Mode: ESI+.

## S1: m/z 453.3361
453.336	100	C30H45O3+ precursor
407.330	66	C29H43O+ loss of CH2O2
201.164	49	C15H21+
203.179	44	C15H23+
189.164	42	C14H21+
187.148	39	C14H19+
435.326	27	C30H43O2+ loss of H2O
177.164	23	C13H21+
161.132	22	C12H17+
219.174	22	C15H23O+
231.174	22	C16H23O+
205.159	22	C14H21O+
175.148	21	C13H19+
217.159	19	C15H21O+
261.184	18	C17H25O2+ loss of C13H20O
215.179	17	C16H23+
95.086	17	C7H11+
109.101	16	C8H13+
159.117	15	C12H15+
389.321	15	C29H41+ loss of CH2O2 + H2O
173.133	14	C13H17+
163.148	14	C12H19+
Call: Ion formula C30H45O3+; adduct and structure open. Likely class: Prenol lipids. Estimated probability 1.00. Retention time: 345 s.

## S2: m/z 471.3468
201.164	100	C15H21+
219.174	66	C15H23O+
435.325	56	C30H43O2+ loss of 2 H2O
407.331	47	C29H43O+ loss of CH2O2 + H2O
453.337	42	C30H45O3+ loss of H2O
189.164	39	C14H21+
187.148	36	C14H19+
203.179	29	C15H23+
327.231	29	C22H31O2+ loss of C8H16O2
247.170	28	C16H23O2+
95.086	24	C7H11+
175.148	24	C13H19+
161.132	23	C12H17+
119.086	20	C9H11+
177.164	19	C13H21+
191.180	19	C14H23+
471.347	18	C30H47O4+ precursor
425.340	17
133.101	17	C10H13+
109.101	17	C8H13+
213.164	16	C16H21+
235.169	16	C15H23O2+
Call: Ion formula C30H47O4+; adduct and structure open. Likely class: Prenol lipids. Estimated probability 1.00. Retention time: 345 s.

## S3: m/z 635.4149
453.336	100	C30H45O3+ loss of C6H14O6
471.346	80	C30H47O4+ loss of C6H12O5
435.326	76
407.330	68	C29H43O+
201.164	65	C15H21+
85.029	56	C4H5O2+
187.148	47	C14H19+
219.174	41	C15H23O+
189.164	33	C14H21+
247.169	27	C16H23O2+
71.050	26	C4H7O+
129.055	25	C6H9O3+
327.232	23	C22H31O2+
177.164	23	C13H21+
203.179	21	C15H23+
261.184	19
213.163	18	C16H21+
235.170	18	C15H23O2+
423.327	18	C29H43O2+
175.148	17	C13H19+
389.321	17
425.341	17	C29H45O2+
Call: C36H59O9+; most likely C36H58O9 as [M+H]+. No structure assigned. Likely class: Prenol lipids. Estimated probability 0.97. Retention time: 344 s.
Chance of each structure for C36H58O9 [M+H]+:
  CC1OC(OC2C(O)CC3(C)C(CCC4(C)C3CC=C3C5CC(C)(C)CCC5(C(=O)O)CCC34C)C2(C)CO)C(O)C(O)C1O (in silico) (11%)
  none of these (89%)

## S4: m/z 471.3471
201.164	100	C15H21+
219.174	66	C15H23O+
407.330	56	C29H43O+ loss of CH2O2 + H2O
435.326	55	C30H43O2+ loss of 2 H2O
189.164	43	C14H21+
453.336	33	C30H45O3+ loss of H2O
187.148	31	C14H19+
203.180	28	C15H23+
175.148	26	C13H19+
247.169	26	C16H23O2+
327.232	24	C22H31O2+ loss of C8H16O2
177.163	22	C13H21+
471.349	22	C30H47O4+ precursor
95.086	21	C7H11+
261.184	20
109.101	20	C8H13+
161.132	20	C12H17+
133.101	19	C10H13+
119.086	18	C9H11+
215.179	18	C16H23+
107.086	17	C8H11+
231.174	17	C16H23O+
Call: Ion formula C30H47O4+; adduct and structure open. Likely class: Prenol lipids. Estimated probability 1.00. Retention time: 350 s.

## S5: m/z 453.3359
453.336	100	C30H45O3+ precursor
407.331	64	C29H43O+ loss of CH2O2
201.164	51	C15H21+
203.179	50	C15H23+
189.164	38	C14H21+
187.148	38	C14H19+
435.325	28	C30H43O2+ loss of H2O
177.164	25	C13H21+
219.174	22	C15H23O+
205.159	22	C14H21O+
231.174	22	C16H23O+
161.132	21	C12H17+
261.185	20	C17H25O2+ loss of C13H20O
217.159	20	C15H21O+
175.148	20	C13H19+
215.179	17	C16H23+
389.320	17	C29H41+ loss of CH2O2 + H2O
95.086	17	C7H11+
147.117	16	C11H15+
163.148	15	C12H19+
213.163	15	C16H21+
109.101	15	C8H13+
Call: Ion formula C30H45O3+; adduct and structure open. Likely class: Prenol lipids. Estimated probability 1.00. Retention time: 344 s.

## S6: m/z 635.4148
453.336	100	C30H45O3+ loss of C6H14O6
435.326	81
407.330	79	C29H43O+
471.347	78	C30H47O4+ loss of C6H12O5
201.164	69	C15H21+
85.029	57	C4H5O2+
187.148	48	C14H19+
219.174	46	C15H23O+
189.164	30	C14H21+
247.169	30	C16H23O2+
129.055	27	C6H9O3+
71.050	27	C4H7O+
203.179	26	C15H23+
177.164	24	C13H21+
327.232	22	C22H31O2+
261.185	20	C17H25O2+
235.169	20	C15H23O2+
213.164	19	C16H21+
423.324	19
175.148	19	C13H19+
389.320	18
425.341	18	C29H45O2+
Call: C36H59O9+; most likely C36H58O9 as [M+H]+. No structure assigned. Estimated probability 0.97. Retention time: 343 s.
Chance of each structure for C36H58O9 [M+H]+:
  CC1OC(OC2C(O)CC3(C)C(CCC4(C)C3CC=C3C5CC(C)(C)CCC5(C(=O)O)CCC34C)C2(C)CO)C(O)C(O)C1O (in silico) (11%)
  none of these (89%)

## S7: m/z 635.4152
453.336	100	C30H45O3+ loss of C6H14O6
435.326	90
471.347	78	C30H47O4+ loss of C6H12O5
407.331	74	C29H43O+
201.163	65	C15H21+
85.029	53	C4H5O2+
187.148	47	C14H19+
219.174	45	C15H23O+
189.163	29	C14H21+
71.050	26	C4H7O+
247.169	25	C16H23O2+
129.055	23	C6H9O3+
175.148	22	C13H19+
327.231	21	C22H31O2+
203.179	20	C15H23+
389.318	19
423.324	19
261.184	19	C17H25O2+
235.169	19	C15H23O2+
173.132	18	C13H17+
177.164	17	C13H21+
215.179	17	C16H23+
Call: C36H59O9+; most likely C36H58O9 as [M+H]+. No structure assigned. Likely class: Prenol lipids. Estimated probability 0.97. Retention time: 348 s.
Chance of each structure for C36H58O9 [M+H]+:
  CC1OC(OC2C(O)CC3(C)C(CCC4(C)C3CC=C3C5CC(C)(C)CCC5(C(=O)O)CCC34C)C2(C)CO)C(O)C(O)C1O (in silico) (11%)
  none of these (89%)

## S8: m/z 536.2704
109.101	100	C8H13+
159.117	53	C12H15+
219.174	37	C15H23O+
107.086	29	C8H11+
201.163	28	C15H21+
127.039	27	C6H7O3+
85.029	22	C4H5O2+
145.101	19	C11H13+
149.132	18	C11H17+
105.019	15	C3H5O4+
119.086	15	C9H11+
145.049	14	C6H9O4+
81.070	13	C6H9+
105.070	12	C8H9+
131.086	12	C10H11+
127.112	11	C8H15O+
177.128	11	C12H17O+
121.101	11	C9H13+
109.029	10	C6H5O2+
217.159	10	C15H21O+
161.133	10	C12H17+
147.117	9	C11H15+
Call: C24H42NO12+; most likely C24H38O12 as [M+NH4]+. No structure assigned. Estimated probability 0.93. Retention time: 351 s.

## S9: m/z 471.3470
201.164	100	C15H21+
219.174	66	C15H23O+
435.325	48	C30H43O2+ loss of 2 H2O
189.164	45	C14H21+
407.331	42	C29H43O+ loss of CH2O2 + H2O
453.336	35	C30H45O3+ loss of H2O
187.148	34	C14H19+
247.169	28	C16H23O2+
175.148	25	C13H19+
203.179	24	C15H23+
95.086	23	C7H11+
471.346	21	C30H47O4+ precursor
327.231	21	C22H31O2+ loss of C8H16O2
191.179	20	C14H23+
161.132	19	C12H17+
177.164	19	C13H21+
119.086	18	C9H11+
213.163	17	C16H21+
261.185	16	C17H25O2+
109.101	16	C8H13+
235.169	16	C15H23O2+
425.341	16	C29H45O2+ loss of CH2O2
Call: Ion formula C30H47O4+; adduct and structure open. Likely class: Prenol lipids. Estimated probability 1.00. Retention time: 348 s.

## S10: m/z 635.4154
453.336	100	C30H45O3+ loss of C6H14O6
435.326	73
407.331	66	C29H43O+
201.164	61	C15H21+
471.346	58	C30H47O4+ loss of C6H12O5
85.029	50	C4H5O2+
219.174	39	C15H23O+
187.148	35	C14H19+
71.050	31	C4H7O+
247.169	30	C16H23O2+
189.163	24	C14H21+
129.055	22	C6H9O3+
175.148	21	C13H19+
177.163	21	C13H21+
203.179	20
423.326	20	C29H43O2+
261.184	20
327.231	19	C22H31O2+
173.132	18	C13H17+
199.148	16	C15H19+
235.169	15	C15H23O2+
389.320	15
Call: C36H59O9+; most likely C36H58O9 as [M+H]+. No structure assigned. Likely class: Prenol lipids. Estimated probability 0.97. Retention time: 350 s.
Chance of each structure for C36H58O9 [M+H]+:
  CC1OC(OC2C(O)CC3(C)C(CCC4(C)C3CC=C3C5CC(C)(C)CCC5(C(=O)O)CCC34C)C2(C)CO)C(O)C(O)C1O (in silico) (11%)
  none of these (89%)

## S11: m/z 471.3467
201.164	100	C15H21+
219.174	71	C15H23O+
435.326	48	C30H43O2+ loss of 2 H2O
407.330	46	C29H43O+ loss of CH2O2 + H2O
189.164	45	C14H21+
187.148	38	C14H19+
453.336	35	C30H45O3+ loss of H2O
247.169	29	C16H23O2+
203.179	28	C15H23+
175.148	24	C13H19+
119.086	23	C9H11+
327.232	22	C22H31O2+ loss of C8H16O2
95.086	22	C7H11+
161.132	20	C12H17+
191.179	19	C14H23+
471.347	19	C30H47O4+ precursor
109.101	17	C8H13+
213.164	16	C16H21+
177.164	16	C13H21+
215.179	16	C16H23+
235.169	16	C15H23O2+
133.101	16	C10H13+
Call: Ion formula C30H47O4+; adduct and structure open. Likely class: Prenol lipids. Estimated probability 1.00. Retention time: 344 s.

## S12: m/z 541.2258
509.199	100	C23H34NaO11+ loss of CH4O
541.225	55	C24H38NaO12+ precursor
289.053	32	C9H14NaO9+
271.042	29	C9H12NaO8+
287.037	22	C9H12NaO9+
141.052	18	C5H10NaO3+
507.220	17
243.047	15	C8H12NaO7+
479.226	14	C23H36NaO9+ loss of CH2O3
355.099	12
523.215	12	C24H36NaO11+ loss of H2O
465.211	11
182.018	10
437.214	8	C21H34NaO8+ loss of C3H4O4
127.000	7	C3H4NaO4+
153.016	7	C5H6NaO4+
497.235	6
455.225	6	C21H36NaO9+ loss of C3H2O3
245.063	5	C8H14NaO7+
275.162	4	C15H24NaO3+
185.042	4	C6H10NaO5+
425.140	4
Call: C24H38NaO12+; most likely C24H38O12 as [M+Na]+. No structure assigned. Estimated probability 0.96. Retention time: 350 s.

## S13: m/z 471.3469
201.164	100	C15H21+
219.174	63	C15H23O+
435.326	52	C30H43O2+ loss of 2 H2O
407.331	46	C29H43O+ loss of CH2O2 + H2O
189.164	43	C14H21+
453.336	36	C30H45O3+ loss of H2O
187.148	33	C14H19+
203.179	28	C15H23+
175.148	27	C13H19+
247.169	27	C16H23O2+
327.231	24	C22H31O2+ loss of C8H16O2
133.101	23	C10H13+
471.347	20	C30H47O4+ precursor
191.179	20	C14H23+
95.086	19	C7H11+
161.132	19	C12H17+
119.086	19	C9H11+
177.164	18	C13H21+
231.174	18	C16H23O+
215.179	17	C16H23+
109.101	17	C8H13+
159.117	16	C12H15+
Call: Ion formula C30H47O4+; adduct and structure open. Likely class: Prenol lipids. Estimated probability 1.00. Retention time: 349 s.

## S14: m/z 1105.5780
471.346	100
453.336	88	C30H45O3+
85.029	85	C4H5O2+
129.055	81	C6H9O3+
435.324	66
147.065	45	C6H11O4+
111.044	43	C6H7O2+
407.329	40
309.118	36	C12H21O9+
201.163	32	C15H21+
293.124	31
187.148	28	C14H19+
239.092	24	C12H15O5+
127.039	18	C6H7O3+
177.164	17
145.049	16	C6H9O4+
273.097	16	C12H17O7+
423.327	16	C29H43O2+
189.164	15
219.174	14
389.319	13
275.113	13
Call: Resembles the [M+H]+ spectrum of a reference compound (CC1OC(OC2C(CO)OC(OC3C(O)C(CO)OC(OC4CCC5(C)C(CCC6(C)C5C=CC57OCC8(CCC(C)(C)CC85)C(O)CC67C)C4(C)CO)C3OC3OC(C)C(O)C(O)C3O)C(O)C2O)C(O)C(O)C1O, m/z 1089.5840); the precursor differs by +O. 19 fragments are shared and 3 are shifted. Ion C54H89O23+, neutral C54H88O23. The scaffold is a hypothesis. Retention time: 344 s.

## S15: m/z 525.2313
525.230	100	C24H38NaO11+ precursor
481.241	37	C23H38NaO9+ loss of CO2
507.220	26	C24H36NaO10+ loss of H2O
289.054	12	C9H14NaO9+
439.232	11	C21H36NaO8+ loss of C3H2O3
463.230	10	C23H36NaO8+ loss of CH2O3
277.177	4
259.166	3	C15H24NaO2+
478.236	2
271.042	2	C9H12NaO8+
369.411	2
194.974	2	C2H4NaO9+
70.948	2
Call: C24H38NaO11+; most likely C24H38O11 as [M+Na]+. No structure assigned. Estimated probability 0.94. Retention time: 347 s.

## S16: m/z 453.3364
453.336	100	C30H45O3+ precursor
407.330	66	C29H43O+ loss of CH2O2
201.164	51	C15H21+
203.179	48	C15H23+
189.164	44	C14H21+
187.148	43	C14H19+
177.164	28	C13H21+
435.326	27	C30H43O2+ loss of H2O
205.159	24	C14H21O+
175.148	22	C13H19+
161.132	22	C12H17+
219.174	22	C15H23O+
217.159	21	C15H21O+
119.086	19	C9H11+
231.175	18	C16H23O+
213.163	18	C16H21+
95.086	18	C7H11+
215.179	18	C16H23+
261.184	18	C17H25O2+ loss of C13H20O
109.101	17	C8H13+
163.148	17	C12H19+
147.117	17	C11H15+
Call: Ion formula C30H45O3+; adduct and structure open. Likely class: Prenol lipids. Estimated probability 1.00. Retention time: 347 s.

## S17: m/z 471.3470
201.164	100	C15H21+
219.174	64	C15H23O+
435.325	55	C30H43O2+ loss of 2 H2O
407.331	52	C29H43O+ loss of CH2O2 + H2O
189.164	50	C14H21+
187.148	40	C14H19+
453.336	36	C30H45O3+ loss of H2O
175.148	36	C13H19+
203.179	27	C15H23+
327.231	25	C22H31O2+ loss of C8H16O2
95.086	24	C7H11+
247.169	23	C16H23O2+
177.164	23	C13H21+
119.086	22	C9H11+
125.096	20	C8H13O+
109.101	20	C8H13+
161.132	20	C12H17+
191.179	20	C14H23+
213.163	19	C16H21+
193.159	19	C13H21O+
471.349	19	C30H47O4+ precursor
199.148	18	C15H19+
Call: Ion formula C30H47O4+; adduct and structure open. Likely class: Prenol lipids. Estimated probability 1.00. Retention time: 346 s.

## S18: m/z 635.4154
453.336	100	C30H45O3+ loss of C6H14O6
435.326	90
407.331	83	C29H43O+
471.347	81	C30H47O4+ loss of C6H12O5
201.164	64	C15H21+
85.029	58	C4H5O2+
187.148	50	C14H19+
219.174	46	C15H23O+
189.164	34	C14H21+
71.050	29	C4H7O+
247.169	27	C16H23O2+
129.055	27	C6H9O3+
177.164	24	C13H21+
175.148	23	C13H19+
203.179	23	C15H23+
213.164	23	C16H21+
327.230	22
261.185	22	C17H25O2+
173.133	20	C13H17+
235.169	20	C15H23O2+
423.326	19	C29H43O2+
425.339	19
Call: C36H59O9+; most likely C36H58O9 as [M+H]+. No structure assigned. Estimated probability 0.97. Retention time: 347 s.
Chance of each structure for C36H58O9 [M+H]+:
  CC1OC(OC2C(O)CC3(C)C(CCC4(C)C3CC=C3C5CC(C)(C)CCC5(C(=O)O)CCC34C)C2(C)CO)C(O)C(O)C1O (in silico) (11%)
  none of these (89%)

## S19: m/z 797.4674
453.336	100	C30H45O3+
85.029	97	C4H5O2+
471.347	81	C30H47O4+
435.325	64	C30H43O2+
201.164	60	C15H21+
407.331	59	C29H43O+
129.055	56	C6H9O3+
219.174	45	C15H23O+
147.065	36	C6H11O4+
187.148	36	C14H19+
247.169	28	C16H23O2+
425.342	21	C29H45O2+
203.179	21	C15H23+
423.323	20
231.174	20	C16H23O+
189.164	18	C14H21+
71.050	18	C4H7O+
177.163	17	C13H21+
213.164	17	C16H21+
173.132	16	C13H17+
327.233	16	C22H31O2+
261.185	15	C17H25O2+
Call: C42H69O14+; most likely C42H68O14 as [M+H]+. No structure assigned. Likely class: Prenol lipids. Estimated probability 0.99. Retention time: 343 s.

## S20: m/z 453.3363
453.336	100	C30H45O3+ precursor
407.330	62	C29H43O+ loss of CH2O2
203.179	47	C15H23+
201.164	47	C15H21+
187.148	39	C14H19+
189.164	34	C14H21+
435.326	26	C30H43O2+ loss of H2O
177.164	24	C13H21+
205.159	23	C14H21O+
219.174	20	C15H23O+
231.174	18	C16H23O+
161.132	18	C12H17+
175.148	18	C13H19+
261.185	17	C17H25O2+ loss of C13H20O
159.117	16	C12H15+
217.159	15	C15H21O+
213.164	15	C16H21+
215.179	15	C16H23+
389.320	15	C29H41+ loss of CH2O2 + H2O
95.086	14	C7H11+
119.086	14	C9H11+
147.117	13	C11H15+
Call: Ion formula C30H45O3+; adduct and structure open. Likely class: Prenol lipids. Estimated probability 1.00. Retention time: 348 s.

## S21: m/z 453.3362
453.336	100	C30H45O3+ precursor
407.330	64	C29H43O+ loss of CH2O2
201.163	53	C15H21+
203.179	42	C15H23+
189.164	39	C14H21+
187.148	33	C14H19+
435.325	29	C30H43O2+ loss of H2O
205.159	24	C14H21O+
219.174	24	C15H23O+
177.164	23	C13H21+
231.174	21	C16H23O+
161.133	21	C12H17+
175.148	19	C13H19+
109.101	19	C8H13+
217.159	19	C15H21O+
261.184	15	C17H25O2+ loss of C13H20O
163.148	15	C12H19+
389.318	14
95.086	14	C7H11+
215.179	14	C16H23+
121.101	13	C9H13+
213.163	13	C16H21+
Call: Ion formula C30H45O3+; adduct and structure open. Estimated probability 1.00. Retention time: 349 s.

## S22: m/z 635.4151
453.336	100	C30H45O3+ loss of C6H14O6
435.326	86
471.347	80	C30H47O4+ loss of C6H12O5
201.164	73	C15H21+
407.330	73	C29H43O+
85.029	62	C4H5O2+
187.148	60	C14H19+
219.174	54	C15H23O+
247.169	35	C16H23O2+
189.164	32	C14H21+
129.055	29	C6H9O3+
71.050	27	C4H7O+
177.163	26	C13H21+
423.324	24
389.320	24
235.169	21	C15H23O2+
261.186	21	C17H25O2+
327.232	20	C22H31O2+
213.164	20	C16H21+
203.179	19	C15H23+
425.340	19
175.148	19	C13H19+
Call: C36H59O9+; most likely C36H58O9 as [M+H]+. No structure assigned. Likely class: Prenol lipids. Estimated probability 0.97. Retention time: 346 s.
Chance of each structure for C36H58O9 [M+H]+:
  CC1OC(OC2C(O)CC3(C)C(CCC4(C)C3CC=C3C5CC(C)(C)CCC5(C(=O)O)CCC34C)C2(C)CO)C(O)C(O)C1O (in silico) (11%)
  none of these (89%)

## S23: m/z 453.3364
407.331	100	C29H43O+ loss of CH2O2
201.164	96	C15H21+
453.336	91	C30H45O3+ precursor
219.174	67	C15H23O+
189.164	64	C14H21+
187.148	59	C14H19+
203.179	44	C15H23+
175.148	34	C13H19+
177.164	32	C13H21+
205.159	30	C14H21O+
213.164	28	C16H21+
95.086	28	C7H11+
235.169	26	C15H23O2+
159.117	25	C12H15+
435.326	25	C30H43O2+ loss of H2O
217.159	24	C15H21O+
119.086	24	C9H11+
215.179	23	C16H23+
161.132	23	C12H17+
261.185	22	C17H25O2+ loss of C13H20O
107.086	22	C8H11+
191.143	21	C13H19O+
Call: Ion formula C30H45O3+; adduct and structure open. Likely class: Prenol lipids. Estimated probability 1.00. Retention time: 350 s.

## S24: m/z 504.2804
203.179	100	C15H23+
127.039	13	C6H7O3+
147.117	12	C11H15+
119.086	11	C9H11+
145.050	10	C6H9O4+
105.019	10	C3H5O4+
85.029	9	C4H5O2+
221.189	9	C15H25O+
95.086	8	C7H11+
109.101	7	C8H13+
161.133	6	C12H17+
163.148	6	C12H19+
133.101	5	C10H13+
231.050	5	C9H11O7+
109.029	5	C6H5O2+
105.070	4	C8H9+
97.029	4
107.086	3
93.070	3
123.117	3
Call: C24H42NO10+; most likely C24H38O10 as [M+NH4]+. No structure assigned. Likely class: Prenol lipids. Estimated probability 0.98. Retention time: 349 s.

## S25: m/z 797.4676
471.347	100	C30H47O4+
85.029	96	C4H5O2+
453.336	93	C30H45O3+
435.326	80	C30H43O2+
129.055	61	C6H9O3+
407.331	48	C29H43O+
201.164	41	C15H21+
147.065	37	C6H11O4+
219.175	35	C15H23O+
187.148	34	C14H19+
247.169	22	C16H23O2+
71.050	20	C4H7O+
173.133	20	C13H17+
389.321	18	C29H41+
191.179	17	C14H23+
189.164	17	C14H21+
203.180	17	C15H23+
309.117	15
423.325	15
145.049	15	C6H9O4+
327.231	15
425.341	15	C29H45O2+
Call: C42H69O14+; most likely C42H68O14 as [M+H]+. No structure assigned. Estimated probability 0.99. Retention time: 345 s.

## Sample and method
Sample origin: Paeonia
MS platform: Orbitrap Fusion
Sample: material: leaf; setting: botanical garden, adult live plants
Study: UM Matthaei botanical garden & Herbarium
Keywords: Plant peptides
